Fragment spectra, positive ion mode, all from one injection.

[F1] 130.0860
71.929:35, 71.952:32, 72.937:27, 84.044:34, 84.081:999 "C5H10N+"
85.084:37, 88.952:36, 89.940:41, 97.007:41, 107.950:45
125.961:39, 130.086:381 "precursor"
Call: Likely formula C6H11NO2 ([M+H]+, ion C6H12NO2+). Estimated probability 0.98. RT = 184 s.
Structure candidates for C6H11NO2 [M+H]+, most likely first: Pipecolic acid, O=C(O)C1CCCCN1 (0.49); N-Methyl-L-proline, CN1CCCC1C(=O)O (0.04); something else (0.47)

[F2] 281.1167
107.049:828 "C7H7O+", 108.052:21, 133.064:258 "C9H9O+", 145.064:169 "C10H9O+", 159.080:17
161.059:191 "C10H9O2+", 187.075:331 "C12H11O2+", 235.111:43 "C17H15O+", 239.107:92 "C16H15O2+", 245.095:17
263.106:368 "C18H15O2+", 264.110:17, 281.116:999 "precursor"
Call: The ion is C18H17O3+. Estimated probability 1.00. RT = 194 s

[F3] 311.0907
70.895:20, 97.959:22, 107.049:92 "C7H7O+", 211.075:37, 219.081:51 "C16H11O+"
237.091:44 "C16H13O2+", 247.075:999 "C17H11O2+", 248.078:85, 249.091:38, 265.085:139 "C17H13O3+"
311.090:771 "precursor"
Call: The ion is C18H15O5+. Estimated probability 1.00. RT = 191 s

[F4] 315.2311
85.065:164 "C5H9O+", 107.085:78 "C8H11+", 145.101:107 "C11H13+", 147.117:138 "C11H15+", 159.117:126 "C12H15+"
163.111:101 "C11H15O+", 195.117:103, 197.132:89 "C15H17+", 209.132:70, 215.143:81 "C15H19O+"
223.148:80, 239.179:78 "C18H23+", 251.178:298 "C19H23+", 255.211:82 "C19H27+", 269.189:79 "C19H25O+"
279.210:229 "C21H27+", 297.220:534 "C21H29O+", 315.231:999 "precursor"
Call: The ion is C21H31O2+. Likely class: Steroids and steroid derivatives. Estimated probability 1.00. RT = 198 s

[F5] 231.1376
51.070:49, 72.081:137, 81.070:72 "C6H9+", 84.960:70, 143.085:152 "C11H11+"
157.101:125 "C12H13+", 185.132:747 "C14H17+", 189.127:94 "C13H17O+", 231.137:999 "precursor"
Call: The ion is C15H19O2+. Estimated probability 1.00. RT = 179 s

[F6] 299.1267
107.049:850 "C7H7O+ from *Cc1cccc(O)c1", 133.065:369 "C9H9O+", 145.064:205 "C10H9O+", 161.059:271 "C10H9O2+", 187.075:320 "C12H11O2+"
205.086:49 "C12H13O3+", 221.096:58, 235.112:53 "C17H15O+", 263.106:999 "C18H15O2+", 264.111:86
271.094:68, 281.116:998 "C18H17O3+", 282.118:70, 299.127:97 "precursor"
Call: C18H18O4, seen as [M+H]+. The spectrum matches Enterolactone, O=C1OCC(Cc2cccc(O)c2)C1Cc1cccc(O)c1 (MSI level 2). RT = 196 s

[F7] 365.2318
81.070:135 "C6H9+", 105.070:88 "C8H9+", 107.085:107 "C8H11+", 131.085:89 "C10H11+", 147.116:100 "C11H15+"
157.101:104 "C12H13+", 159.116:112 "C12H15+", 239.178:168 "C18H23+", 251.179:111 "C19H23+", 257.189:118
265.194:130 "C20H25+", 283.204:136, 293.189:163 "C21H25O+", 311.200:999 "C21H27O2+", 312.202:113
329.211:262 "C21H29O3+", 347.221:224 "C21H31O4+", 365.232:329 "precursor"
Call: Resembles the [M+H]+ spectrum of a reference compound (CC(CCC(=O)O)C1CCC2C3C(=O)C(O)C4CC(O)CCC4(C)C3CCC12C, m/z 407.2792); the precursor differs by -C3H6. (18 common, 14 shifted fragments) Likely C21H32O5, observed as [M+H]+. The scaffold is a hypothesis. RT = 183 s

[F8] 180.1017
56.965:54, 97.991:22, 107.073:8, 108.081:6 "C7H10N+", 110.096:24 "C7H12N+"
116.001:20, 116.972:14, 120.080:142 "C8H10N+", 121.088:99 "C8H11N+•", 134.012:6
134.096:21 "C9H12N+", 136.112:36 "C9H14N+", 138.091:148 "C8H12NO+", 139.095:7, 139.988:6
140.068:6, 162.091:61 "C10H12NO+", 180.101:999 "precursor"
Call: The ion is C10H14NO2+. Estimated probability 0.99. RT = 195 s

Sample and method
Sample origin: Rattus norvegicus
Acquired on: Q Exactive
Preparation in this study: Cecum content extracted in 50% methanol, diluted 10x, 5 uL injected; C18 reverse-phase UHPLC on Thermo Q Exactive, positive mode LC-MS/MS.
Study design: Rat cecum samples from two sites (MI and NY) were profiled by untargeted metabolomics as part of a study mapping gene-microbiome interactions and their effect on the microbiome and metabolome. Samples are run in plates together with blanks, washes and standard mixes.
Sample metadata: setting: site MI; extract: 50% MeOH; method: C18 reverse phase, positive mode, Q Exactive; material: cecum
Study: CMI - SEED - Cecum Metabolomics
Tags: rat, cecum, SEED, CMI
Accession: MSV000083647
